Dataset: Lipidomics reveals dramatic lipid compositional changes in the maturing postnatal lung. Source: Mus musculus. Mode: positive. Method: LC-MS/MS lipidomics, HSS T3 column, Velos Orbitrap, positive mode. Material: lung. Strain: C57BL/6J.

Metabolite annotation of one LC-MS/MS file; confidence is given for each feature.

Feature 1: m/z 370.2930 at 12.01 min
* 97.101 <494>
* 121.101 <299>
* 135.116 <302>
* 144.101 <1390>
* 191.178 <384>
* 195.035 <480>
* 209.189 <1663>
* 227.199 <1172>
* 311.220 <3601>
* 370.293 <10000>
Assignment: Composition C21H40NO4+; not identified further. Confidence 1.00.
Peak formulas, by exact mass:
- 370.293 C21H40NO4+ precursor
- 311.220 C18H31O4+ loss of C3H9N
- 227.199 C14H27O2+ loss of C7H13NO2
- 209.189 C14H25O+ loss of C7H15NO3
- 191.178 C14H23+ loss of C7H17NO4
- 144.101 C7H14NO2+
- 135.116 C10H15+
- 121.101 C9H13+
- 97.101 C7H13+

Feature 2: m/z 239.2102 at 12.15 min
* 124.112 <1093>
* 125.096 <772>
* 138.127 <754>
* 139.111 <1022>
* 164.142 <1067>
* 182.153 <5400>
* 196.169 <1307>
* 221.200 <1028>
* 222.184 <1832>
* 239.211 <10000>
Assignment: Likely formula C14H26N2O ([M+H]+, ion C14H27N2O+). Confidence 0.72.
Peak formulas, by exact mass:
- 239.211 C14H27N2O+ precursor
- 222.184 C14H24NO+ loss of NH3
- 221.200 C14H25N2+ loss of H2O
- 196.169 C12H22NO+ loss of C2H5N
- 182.153 C11H20NO+ loss of C3H7N
- 164.142 C11H18N+ loss of C3H9NO
- 139.111 C9H15O+ loss of C5H12N2
- 138.127 C9H16N+ loss of C5H11NO
- 125.096 C8H13O+ loss of C6H14N2
- 124.112 C8H14N+ loss of C6H13NO

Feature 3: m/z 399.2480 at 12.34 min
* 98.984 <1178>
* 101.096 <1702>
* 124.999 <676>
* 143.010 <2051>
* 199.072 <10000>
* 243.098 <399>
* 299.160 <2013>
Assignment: [M+H]+, C18H39O7P, O(CCOCCCC)P(=O)(OCCOCCCC)OCCOCCCC, Tri(butoxyethyl)phosphate [level 2].
Peak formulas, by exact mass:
- 299.160 C12H28O6P+ loss of C6H12O
- 243.098 C8H20O6P+ loss of C10H20O
- 199.072 C6H16O5P+
- 143.010 C2H8O5P+
- 124.999 C2H6O4P+
- 101.096 C6H13O+
- 98.984 H4O4P+

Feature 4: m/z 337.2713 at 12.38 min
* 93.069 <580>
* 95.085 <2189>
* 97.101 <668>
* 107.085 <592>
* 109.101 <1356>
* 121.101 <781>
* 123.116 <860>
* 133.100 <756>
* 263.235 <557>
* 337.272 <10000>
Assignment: Composition C21H37O3+; not identified further. Confidence 1.00.
Peak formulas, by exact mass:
- 337.272 C21H37O3+ precursor
- 263.235 C18H31O+ loss of C3H6O2
- 133.100 C10H13+
- 123.116 C9H15+
- 121.101 C9H13+
- 109.101 C8H13+
- 107.085 C8H11+
- 97.101 C7H13+
- 95.085 C7H11+
- 93.069 C7H9+

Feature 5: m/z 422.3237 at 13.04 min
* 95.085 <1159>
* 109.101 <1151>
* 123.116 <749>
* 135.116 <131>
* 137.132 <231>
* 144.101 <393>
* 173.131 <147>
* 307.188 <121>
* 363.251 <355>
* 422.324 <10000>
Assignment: Composition C25H44NO4+; not identified further. Likely class: Fatty Acyls. Confidence 0.99.
Peak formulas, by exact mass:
- 422.324 C25H44NO4+ precursor
- 363.251 C22H35O4+ loss of C3H9N
- 307.188 C18H27O4+ loss of C7H17N
- 173.131 C13H17+
- 144.101 C7H14NO2+
- 137.132 C10H17+
- 135.116 C10H15+
- 123.116 C9H15+
- 109.101 C8H13+
- 95.085 C7H11+

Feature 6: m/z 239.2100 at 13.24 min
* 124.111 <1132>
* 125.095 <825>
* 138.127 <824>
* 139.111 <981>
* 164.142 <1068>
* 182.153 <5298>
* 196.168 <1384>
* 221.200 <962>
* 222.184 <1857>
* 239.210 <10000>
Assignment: Likely formula C14H26N2O ([M+H]+, ion C14H27N2O+). Confidence 0.72.
Peak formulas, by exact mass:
- 239.210 C14H27N2O+ precursor
- 222.184 C14H24NO+ loss of NH3
- 221.200 C14H25N2+ loss of H2O
- 196.168 C12H22NO+ loss of C2H5N
- 182.153 C11H20NO+ loss of C3H7N
- 164.142 C11H18N+ loss of C3H9NO
- 139.111 C9H15O+ loss of C5H12N2
- 138.127 C9H16N+ loss of C5H11NO
- 125.095 C8H13O+ loss of C6H14N2
- 124.111 C8H14N+ loss of C6H13NO

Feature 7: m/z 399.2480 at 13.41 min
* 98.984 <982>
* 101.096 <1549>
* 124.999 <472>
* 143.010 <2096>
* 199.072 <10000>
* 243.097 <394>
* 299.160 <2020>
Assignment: Tri(butoxyethyl)phosphate, C18H39O7P, [M+H]+, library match (level 2). SMILES CCCCOCCOP(=O)(OCCOCCCC)OCCOCCCC Isomers are not excluded.
Peak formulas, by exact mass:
- 299.160 C12H28O6P+ loss of C6H12O
- 243.097 C8H20O6P+ loss of C10H20O
- 199.072 C6H16O5P+
- 143.010 C2H8O5P+
- 124.999 C2H6O4P+
- 101.096 C6H13O+
- 98.984 H4O4P+

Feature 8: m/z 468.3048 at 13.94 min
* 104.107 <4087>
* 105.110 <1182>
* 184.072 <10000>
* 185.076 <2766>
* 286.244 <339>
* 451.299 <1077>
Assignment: lysophosphatidylcholine; LPC 14:0; C22H46NO7P; [M+H]+. Branching and the place of the chain on the backbone are not determined.
Peak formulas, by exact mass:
- 184.072 C5H15NO4P+
- 104.107 C5H14NO+

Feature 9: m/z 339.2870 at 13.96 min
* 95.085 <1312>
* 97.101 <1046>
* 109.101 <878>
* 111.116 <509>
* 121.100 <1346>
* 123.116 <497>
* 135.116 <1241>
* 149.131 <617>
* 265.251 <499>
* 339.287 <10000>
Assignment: Composition C21H39O3+; not identified further. Confidence 1.00.
Peak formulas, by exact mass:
- 339.287 C21H39O3+ precursor
- 265.251 C18H33O+ loss of C3H6O2
- 149.131 C11H17+ loss of C10H22O3
- 135.116 C10H15+
- 123.116 C9H15+
- 121.100 C9H13+
- 111.116 C8H15+
- 109.101 C8H13+
- 97.101 C7H13+
- 95.085 C7H11+

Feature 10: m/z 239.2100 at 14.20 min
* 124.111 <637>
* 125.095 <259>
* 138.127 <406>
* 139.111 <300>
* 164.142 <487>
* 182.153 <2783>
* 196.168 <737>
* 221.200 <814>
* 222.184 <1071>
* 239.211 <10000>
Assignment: Likely formula C14H26N2O ([M+H]+, ion C14H27N2O+). Confidence 0.72.
Peak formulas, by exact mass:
- 239.211 C14H27N2O+ precursor
- 222.184 C14H24NO+ loss of NH3
- 221.200 C14H25N2+ loss of H2O
- 196.168 C12H22NO+ loss of C2H5N
- 182.153 C11H20NO+ loss of C3H7N
- 164.142 C11H18N+ loss of C3H9NO
- 139.111 C9H15O+ loss of C5H12N2
- 138.127 C9H16N+ loss of C5H11NO
- 125.095 C8H13O+ loss of C6H14N2
- 124.111 C8H14N+ loss of C6H13NO

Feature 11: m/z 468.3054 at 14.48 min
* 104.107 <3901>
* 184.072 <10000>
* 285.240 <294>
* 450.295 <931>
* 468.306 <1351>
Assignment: lysophosphatidylcholine; LPC 14:0; C22H46NO7P; [M+H]+. Branching and the place of the chain on the backbone are not determined.
Peak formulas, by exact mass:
- 468.306 C22H47NO7P+ precursor
- 450.295 C22H45NO6P+ loss of H2O
- 184.072 C5H15NO4P+
- 104.107 C5H14NO+

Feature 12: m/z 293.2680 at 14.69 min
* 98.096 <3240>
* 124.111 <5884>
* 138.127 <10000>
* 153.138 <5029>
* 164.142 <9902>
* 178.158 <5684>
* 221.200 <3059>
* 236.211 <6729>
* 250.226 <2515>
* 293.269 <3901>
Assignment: Likely formula C17H32N4 ([M+H]+, ion C17H33N4+). Confidence 0.95.
Peak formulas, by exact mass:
- 293.269 C17H33N4+ precursor
- 250.226 C15H28N3+ loss of C2H5N
- 236.211 C14H26N3+ loss of C3H7N
- 221.200 C14H25N2+ loss of C3H8N2
- 178.158 C12H20N+ loss of C5H13N3
- 164.142 C11H18N+ loss of C6H15N3
- 153.138 C9H17N2+ loss of C8H16N2
- 138.127 C9H16N+ loss of C8H17N3
- 124.111 C8H14N+ loss of C9H19N3
- 98.096 C6H12N+ loss of C11H21N3

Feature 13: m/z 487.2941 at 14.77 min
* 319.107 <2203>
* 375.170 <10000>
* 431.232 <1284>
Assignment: Likely formula C29H43O4P ([M+H]+, ion C29H44O4P+). Likely class: Organic phosphoric acids and derivatives. Confidence 0.94.
Structure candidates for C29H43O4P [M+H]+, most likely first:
- CC(C)(C)c1cc2c(c(C(C)(C)C)c1)OP(=O)(O)Oc1c(cc(C(C)(C)C)cc1C(C)(C)C)C2 (0.33)
- CC(C)(C)c1ccc2c(C(C)(C)C)c1Cc1c(C(C)(C)C)ccc(c1C(C)(C)C)OP(=O)(O)O2 (0.04)
- COP1(=O)Oc2c(cc(C(C)(C)C)cc2C(C)(C)C)-c2cc(C(C)(C)C)cc(C(C)(C)C)c2O1 (0.04)
- CC(C)(C)c1cc2c(c(C(C)(C)C)c1)Cc1c(cc(C(C)(C)C)cc1C(C)(C)C)OP(=O)(O)O2 (0.04)
- other (0.55)
Peak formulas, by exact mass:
- 431.232 C25H36O4P+ loss of C4H8
- 375.170 C21H28O4P+ loss of C8H16
- 319.107 C17H20O4P+ loss of C12H24

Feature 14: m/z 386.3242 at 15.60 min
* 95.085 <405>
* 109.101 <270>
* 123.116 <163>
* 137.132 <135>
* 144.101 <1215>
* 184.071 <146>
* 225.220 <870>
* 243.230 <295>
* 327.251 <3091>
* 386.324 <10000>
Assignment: Composition C22H44NO4+; not identified further. Confidence 1.00.
Peak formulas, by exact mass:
- 386.324 C22H44NO4+ precursor
- 327.251 C19H35O4+ loss of C3H9N
- 243.230 C15H31O2+ loss of C7H13NO2
- 225.220 C15H29O+ loss of C7H15NO3
- 144.101 C7H14NO2+
- 137.132 C10H17+
- 123.116 C9H15+
- 109.101 C8H13+
- 95.085 C7H11+

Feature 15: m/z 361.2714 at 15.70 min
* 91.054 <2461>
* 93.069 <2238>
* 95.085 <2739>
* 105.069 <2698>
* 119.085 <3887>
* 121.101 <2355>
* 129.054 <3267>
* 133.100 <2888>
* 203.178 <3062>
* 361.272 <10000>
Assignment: Composition C23H37O3+; not identified further. Confidence 1.00.
Peak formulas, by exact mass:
- 361.272 C23H37O3+ precursor
- 203.178 C15H23+ loss of C8H14O3
- 133.100 C10H13+
- 129.054 C6H9O3+
- 121.101 C9H13+
- 119.085 C9H11+
- 105.069 C8H9+
- 95.085 C7H11+
- 93.069 C7H9+
- 91.054 C7H7+

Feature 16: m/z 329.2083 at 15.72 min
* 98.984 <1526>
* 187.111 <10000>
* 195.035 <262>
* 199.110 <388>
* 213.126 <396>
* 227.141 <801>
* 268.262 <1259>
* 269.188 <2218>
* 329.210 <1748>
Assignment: Likely formula C21H28O3 ([M+H]+, ion C21H29O3+). Confidence 0.97.
Structure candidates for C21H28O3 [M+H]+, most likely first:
- methyl 7-oxodehydroabietate, COC(=O)C1(C)CCCC2(C)c3ccc(C(C)C)cc3C(=O)CC12 (0.49)
- COC(=O)C1(C)CCCC2(C)c3cc(O)c(C(C)C)cc3C=CC12 (0.14)
- C=C(C)c1cc(O)cc2c1CCC1C(C)(C(=O)OC)CCCC21C (0.06)
- other (0.31)
Peak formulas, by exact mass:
- 329.210 C21H29O3+ precursor
- 269.188 C19H25O+ loss of C2H4O2
- 227.141 C16H19O+ loss of C5H10O2
- 187.111 C13H15O+ loss of C8H14O2

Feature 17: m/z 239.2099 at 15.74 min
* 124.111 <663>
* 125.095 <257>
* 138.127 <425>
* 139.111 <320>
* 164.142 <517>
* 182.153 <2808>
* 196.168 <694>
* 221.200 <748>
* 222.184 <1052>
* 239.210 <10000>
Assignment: Likely formula C14H26N2O ([M+H]+, ion C14H27N2O+). Confidence 0.72.
Peak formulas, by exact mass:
- 239.210 C14H27N2O+ precursor
- 222.184 C14H24NO+ loss of NH3
- 221.200 C14H25N2+ loss of H2O
- 196.168 C12H22NO+ loss of C2H5N
- 182.153 C11H20NO+ loss of C3H7N
- 164.142 C11H18N+ loss of C3H9NO
- 139.111 C9H15O+ loss of C5H12N2
- 138.127 C9H16N+ loss of C5H11NO
- 125.095 C8H13O+ loss of C6H14N2
- 124.111 C8H14N+ loss of C6H13NO

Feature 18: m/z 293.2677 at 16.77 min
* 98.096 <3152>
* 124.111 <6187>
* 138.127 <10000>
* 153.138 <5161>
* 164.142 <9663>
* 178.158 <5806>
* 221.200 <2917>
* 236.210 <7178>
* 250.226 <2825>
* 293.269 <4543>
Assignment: Likely formula C17H32N4 ([M+H]+, ion C17H33N4+). Confidence 0.95.
Peak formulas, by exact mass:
- 293.269 C17H33N4+ precursor
- 250.226 C15H28N3+ loss of C2H5N
- 236.210 C14H26N3+ loss of C3H7N
- 221.200 C14H25N2+ loss of C3H8N2
- 178.158 C12H20N+ loss of C5H13N3
- 164.142 C11H18N+ loss of C6H15N3
- 153.138 C9H17N2+ loss of C8H16N2
- 138.127 C9H16N+ loss of C8H17N3
- 124.111 C8H14N+ loss of C9H19N3
- 98.096 C6H12N+ loss of C11H21N3

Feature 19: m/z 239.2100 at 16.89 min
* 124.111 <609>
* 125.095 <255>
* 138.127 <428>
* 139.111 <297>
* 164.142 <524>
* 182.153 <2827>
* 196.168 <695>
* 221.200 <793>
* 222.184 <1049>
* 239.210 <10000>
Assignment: Likely formula C14H26N2O ([M+H]+, ion C14H27N2O+). Confidence 0.72.
Peak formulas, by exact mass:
- 239.210 C14H27N2O+ precursor
- 222.184 C14H24NO+ loss of NH3
- 221.200 C14H25N2+ loss of H2O
- 196.168 C12H22NO+ loss of C2H5N
- 182.153 C11H20NO+ loss of C3H7N
- 164.142 C11H18N+ loss of C3H9NO
- 139.111 C9H15O+ loss of C5H12N2
- 138.127 C9H16N+ loss of C5H11NO
- 125.095 C8H13O+ loss of C6H14N2
- 124.111 C8H14N+ loss of C6H13NO

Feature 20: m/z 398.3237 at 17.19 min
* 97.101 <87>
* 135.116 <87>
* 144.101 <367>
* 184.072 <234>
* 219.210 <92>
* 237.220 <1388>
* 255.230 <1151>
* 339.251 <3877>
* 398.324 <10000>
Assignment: Composition C23H44NO4+; not identified further. Likely class: Fatty Acyls. Confidence 1.00.
Peak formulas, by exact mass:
- 398.324 C23H44NO4+ precursor
- 339.251 C20H35O4+ loss of C3H9N
- 255.230 C16H31O2+ loss of C7H13NO2
- 237.220 C16H29O+ loss of C7H15NO3
- 144.101 C7H14NO2+

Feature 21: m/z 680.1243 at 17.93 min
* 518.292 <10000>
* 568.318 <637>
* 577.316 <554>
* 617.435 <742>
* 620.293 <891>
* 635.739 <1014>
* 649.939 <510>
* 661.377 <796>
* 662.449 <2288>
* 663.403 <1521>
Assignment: Unassigned.

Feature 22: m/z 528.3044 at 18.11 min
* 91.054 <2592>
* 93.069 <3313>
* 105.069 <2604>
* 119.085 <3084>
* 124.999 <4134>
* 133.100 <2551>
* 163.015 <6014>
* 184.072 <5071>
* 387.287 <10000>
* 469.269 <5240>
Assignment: Composition C27H47NO7P+; not identified further. Confidence 1.00.
Peak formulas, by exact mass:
- 469.269 C25H42O6P+ loss of C2H5NO
- 387.287 C25H39O3+ loss of C2H8NO4P
- 184.072 C5H15NO4P+
- 163.015 C5H8O4P+
- 133.100 C10H13+
- 124.999 C2H6O4P+
- 119.085 C9H11+
- 105.069 C8H9+
- 93.069 C7H9+
- 91.054 C7H7+

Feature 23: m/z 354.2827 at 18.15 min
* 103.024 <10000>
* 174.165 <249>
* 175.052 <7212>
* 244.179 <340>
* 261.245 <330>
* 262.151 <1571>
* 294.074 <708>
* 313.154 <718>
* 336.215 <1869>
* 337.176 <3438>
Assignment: Not annotated.

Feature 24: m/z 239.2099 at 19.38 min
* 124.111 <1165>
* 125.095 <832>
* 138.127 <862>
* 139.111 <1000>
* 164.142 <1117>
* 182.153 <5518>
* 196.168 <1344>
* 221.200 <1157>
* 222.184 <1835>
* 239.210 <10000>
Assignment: Likely formula C14H26N2O ([M+H]+, ion C14H27N2O+). Confidence 0.72.
Peak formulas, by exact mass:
- 239.210 C14H27N2O+ precursor
- 222.184 C14H24NO+ loss of NH3
- 221.200 C14H25N2+ loss of H2O
- 196.168 C12H22NO+ loss of C2H5N
- 182.153 C11H20NO+ loss of C3H7N
- 164.142 C11H18N+ loss of C3H9NO
- 139.111 C9H15O+ loss of C5H12N2
- 138.127 C9H16N+ loss of C5H11NO
- 125.095 C8H13O+ loss of C6H14N2
- 124.111 C8H14N+ loss of C6H13NO

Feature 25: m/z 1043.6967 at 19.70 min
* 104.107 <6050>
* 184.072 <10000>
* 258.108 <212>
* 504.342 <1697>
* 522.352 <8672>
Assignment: Composition C52H105N2O14P2+; not identified further. Confidence 0.99.
Peak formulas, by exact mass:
- 504.342 C26H51NO6P+
- 184.072 C5H15NO4P+
- 104.107 C5H14NO+

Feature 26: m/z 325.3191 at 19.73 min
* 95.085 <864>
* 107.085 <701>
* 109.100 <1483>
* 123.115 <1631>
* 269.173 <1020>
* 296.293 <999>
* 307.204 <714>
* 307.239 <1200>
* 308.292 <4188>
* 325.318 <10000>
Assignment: Composition C20H41N2O+; not identified further. Confidence 0.94.
Peak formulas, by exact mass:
- 325.318 C20H41N2O+ precursor
- 308.292 C20H38NO+ loss of NH3
- 296.293 C19H38NO+ loss of CH3N
- 123.115 C9H15+
- 109.100 C8H13+
- 107.085 C8H11+
- 95.085 C7H11+

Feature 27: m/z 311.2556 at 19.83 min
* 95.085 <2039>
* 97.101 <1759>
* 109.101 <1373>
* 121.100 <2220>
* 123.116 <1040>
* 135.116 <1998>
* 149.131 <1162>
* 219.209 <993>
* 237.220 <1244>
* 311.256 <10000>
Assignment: Composition C19H35O3+; not identified further. Confidence 1.00.
Peak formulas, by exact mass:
- 311.256 C19H35O3+ precursor
- 237.220 C16H29O+ loss of C3H6O2
- 219.209 C16H27+ loss of C3H8O3
- 149.131 C11H17+ loss of C8H18O3
- 135.116 C10H15+ loss of C9H20O3
- 123.116 C9H15+ loss of C10H20O3
- 121.100 C9H13+ loss of C10H22O3
- 109.101 C8H13+
- 97.101 C7H13+
- 95.085 C7H11+

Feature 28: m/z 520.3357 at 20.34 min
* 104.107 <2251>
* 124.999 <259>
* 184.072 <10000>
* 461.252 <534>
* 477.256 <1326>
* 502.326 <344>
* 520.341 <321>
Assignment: Level 3: LPC 18:2 | C26H50NO7P | [M+H]+.
Peak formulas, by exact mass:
- 520.341 C26H51NO7P+ precursor
- 184.072 C5H15NO4P+
- 104.107 C5H14NO+

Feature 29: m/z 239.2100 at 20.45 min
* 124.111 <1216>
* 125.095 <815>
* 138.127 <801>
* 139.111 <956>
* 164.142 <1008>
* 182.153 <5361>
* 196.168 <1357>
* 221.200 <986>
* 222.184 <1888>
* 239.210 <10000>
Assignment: Likely formula C14H26N2O ([M+H]+, ion C14H27N2O+). Confidence 0.72.
Peak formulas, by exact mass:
- 239.210 C14H27N2O+ precursor
- 222.184 C14H24NO+ loss of NH3
- 221.200 C14H25N2+ loss of H2O
- 196.168 C12H22NO+ loss of C2H5N
- 182.153 C11H20NO+ loss of C3H7N
- 164.142 C11H18N+ loss of C3H9NO
- 139.111 C9H15O+ loss of C5H12N2
- 138.127 C9H16N+ loss of C5H11NO
- 125.095 C8H13O+ loss of C6H14N2
- 124.111 C8H14N+ loss of C6H13NO

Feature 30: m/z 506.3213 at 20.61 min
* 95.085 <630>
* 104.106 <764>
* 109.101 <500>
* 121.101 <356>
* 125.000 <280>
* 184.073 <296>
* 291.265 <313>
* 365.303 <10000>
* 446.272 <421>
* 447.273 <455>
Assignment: lysophosphatidylethanolamine; LPE 20:2; C25H48NO7P; [M+H]+.
Peak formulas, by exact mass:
- 365.303 C23H41O3+ loss of C2H8NO4P
- 109.101 C8H13+
- 95.085 C7H11+

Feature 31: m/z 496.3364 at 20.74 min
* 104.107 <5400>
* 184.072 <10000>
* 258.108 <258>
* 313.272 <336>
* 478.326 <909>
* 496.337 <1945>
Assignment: Lipid: LPC 16:0 (C24H50NO7P, [M+H]+).
Peak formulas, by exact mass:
- 496.337 C24H51NO7P+ precursor
- 478.326 C24H49NO6P+ loss of H2O
- 184.072 C5H15NO4P+
- 104.107 C5H14NO+

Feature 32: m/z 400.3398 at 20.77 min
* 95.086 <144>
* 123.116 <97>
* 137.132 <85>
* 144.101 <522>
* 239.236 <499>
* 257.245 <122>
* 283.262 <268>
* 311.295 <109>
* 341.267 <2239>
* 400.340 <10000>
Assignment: Composition C23H46NO4+; not identified further. Confidence 1.00.
Peak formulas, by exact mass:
- 400.340 C23H46NO4+ precursor
- 341.267 C20H37O4+ loss of C3H9N
- 283.262 C18H35O2+ loss of C5H11NO2
- 239.236 C16H31O+ loss of C7H15NO3
- 144.101 C7H14NO2+
- 123.116 C9H15+
- 95.086 C7H11+

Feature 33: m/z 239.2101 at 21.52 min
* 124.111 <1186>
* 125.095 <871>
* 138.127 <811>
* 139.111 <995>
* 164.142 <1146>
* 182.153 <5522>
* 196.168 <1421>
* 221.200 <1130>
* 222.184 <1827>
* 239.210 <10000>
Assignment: Likely formula C14H26N2O ([M+H]+, ion C14H27N2O+). Confidence 0.72.
Peak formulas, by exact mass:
- 239.210 C14H27N2O+ precursor
- 222.184 C14H24NO+ loss of NH3
- 221.200 C14H25N2+ loss of H2O
- 196.168 C12H22NO+ loss of C2H5N
- 182.153 C11H20NO+ loss of C3H7N
- 164.142 C11H18N+ loss of C3H9NO
- 139.111 C9H15O+ loss of C5H12N2
- 138.127 C9H16N+ loss of C5H11NO
- 125.095 C8H13O+ loss of C6H14N2
- 124.111 C8H14N+ loss of C6H13NO

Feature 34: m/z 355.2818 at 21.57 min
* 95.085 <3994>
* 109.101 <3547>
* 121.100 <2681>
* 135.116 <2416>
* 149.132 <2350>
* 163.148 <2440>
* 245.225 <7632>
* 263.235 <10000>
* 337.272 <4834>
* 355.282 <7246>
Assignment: MG 18:2, C21H38O4, [M+H]+ (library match).
Peak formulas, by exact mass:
- 355.282 C21H39O4+ precursor
- 337.272 C21H37O3+ loss of H2O
- 263.235 C18H31O+ loss of C3H8O3
- 245.225 C18H29+ loss of C3H10O4
- 163.148 C12H19+ loss of C9H20O4
- 149.132 C11H17+
- 135.116 C10H15+
- 121.100 C9H13+
- 109.101 C8H13+
- 95.085 C7H11+

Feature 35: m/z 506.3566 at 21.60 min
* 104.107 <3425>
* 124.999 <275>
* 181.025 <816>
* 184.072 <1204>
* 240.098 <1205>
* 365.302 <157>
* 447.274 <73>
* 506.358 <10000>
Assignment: Lipid LPC O-18:2 (C26H52NO6P, [M+H]+); chains and positions are not fixed. Confidence 0.92.
Peak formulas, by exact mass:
- 506.358 C26H53NO6P+ precursor
- 365.302 C23H41O3+ loss of C3H12NO3P
- 240.098 C8H19NO5P+
- 184.072 C5H15NO4P+
- 181.025 C5H10O5P+
- 124.999 C2H6O4P+
- 104.107 C5H14NO+

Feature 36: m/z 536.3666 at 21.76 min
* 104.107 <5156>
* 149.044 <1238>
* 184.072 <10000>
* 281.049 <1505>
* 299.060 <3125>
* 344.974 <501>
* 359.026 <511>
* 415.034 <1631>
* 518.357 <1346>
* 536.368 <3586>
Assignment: Fragments are those of a lysophosphatidylcholine. Mass fits LPC 19:1, C27H54NO7P, as [M+H]+.
Peak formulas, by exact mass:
- 536.368 C27H55NO7P+ precursor
- 518.357 C27H53NO6P+ loss of H2O
- 184.072 C5H15NO4P+
- 104.107 C5H14NO+

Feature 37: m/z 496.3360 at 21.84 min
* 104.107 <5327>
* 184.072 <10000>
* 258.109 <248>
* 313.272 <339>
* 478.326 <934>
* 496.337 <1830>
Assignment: Lipid: LPC 16:0 (C24H50NO7P, [M+H]+).
Peak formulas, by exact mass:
- 496.337 C24H51NO7P+ precursor
- 478.326 C24H49NO6P+ loss of H2O
- 184.072 C5H15NO4P+
- 104.107 C5H14NO+

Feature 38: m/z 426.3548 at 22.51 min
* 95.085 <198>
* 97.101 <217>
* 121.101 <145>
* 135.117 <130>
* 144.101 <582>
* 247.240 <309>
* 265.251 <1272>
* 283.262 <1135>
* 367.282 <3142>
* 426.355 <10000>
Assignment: Composition C25H48NO4+; not identified further. Likely class: Fatty Acyls. Confidence 1.00.
Peak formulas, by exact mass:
- 426.355 C25H48NO4+ precursor
- 367.282 C22H39O4+ loss of C3H9N
- 283.262 C18H35O2+ loss of C7H13NO2
- 265.251 C18H33O+ loss of C7H15NO3
- 247.240 C18H31+ loss of C7H17NO4
- 144.101 C7H14NO2+
- 135.117 C10H15+
- 121.101 C9H13+
- 97.101 C7H13+
- 95.085 C7H11+
